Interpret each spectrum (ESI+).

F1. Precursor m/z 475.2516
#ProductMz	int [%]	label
70.0673	0.8
138.0533	2.5	C5H9NNaO2+
154.0869	1.2	C8H12NO2+
219.1111	4.0	C10H16N2NaO2+
246.1221	9.4	C11H17N3NaO2+
247.1027	1.7
251.1370	0.9
265.1186	5.4
332.1990	5.7
360.1870	10.7
376.2379	0.9
378.1975	18.5	C17H29N3NaO5+ loss of C5H7NO
473.7433	1.2
475.2525	100.0	C22H36N4NaO6+ precursor
Interpretation: Likely formula C22H36N4O6 ([M+Na]+, ion C22H36N4NaO6+). Retention time: 14.0 min.

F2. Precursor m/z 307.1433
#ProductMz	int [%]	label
130.0668	6.3
166.0631	7.2
167.0711	7.0
218.0944	15.4
230.0968	38.4	C17H12N+ loss of C2H7NO2
232.1085	7.2
234.1339	11.9
241.0895	6.6
242.0979	9.2	C18H12N+ loss of CH7NO2
243.1063	20.9
244.1122	100.0	C18H14N+ loss of CH5NO2
261.1293	6.0
272.1077	9.5	C19H14NO+ loss of H2O + NH3
290.1160	36.4	C19H16NO2+ loss of NH3
Interpretation: Likely formula C19H18N2O2 ([M+H]+, ion C19H19N2O2+). Retention time: 14.0 min.
Ranked candidates for C19H18N2O2 [M+H]+: O=C(O)C1Cc2c([nH]c3ccccc23)C(Cc2ccccc2)N1, p=21%; CC1(c2ccccc2)NC(C(=O)O)Cc2c1[nH]c1ccccc21, p=3%; none of these, p=76%

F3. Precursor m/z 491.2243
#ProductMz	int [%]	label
70.0671	24.8
86.1001	9.1
120.0810	6.8	C8H10N+
154.0170	8.8
199.1739	6.9
235.0747	12.2
235.1455	19.1
265.0669	100.0
334.1485	9.7
344.1216	6.6	C12H23KN3O6+
376.1995	15.5	C18H31KN3O3+
380.1824	28.6
447.2059	7.5
473.2263	18.4
Interpretation: Composition C22H36KN4O6+; not identified further. Another ion of the same compound would help confirm this. Retention time: 14.0 min.

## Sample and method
Source given for the study: vinegar
Instrument: Agilent 5977B,  TripleTOF5600
Material: commercial vinegar
Data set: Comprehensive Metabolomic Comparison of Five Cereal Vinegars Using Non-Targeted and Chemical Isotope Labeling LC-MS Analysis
Tags: GC-MS, LC-MS
MassIVE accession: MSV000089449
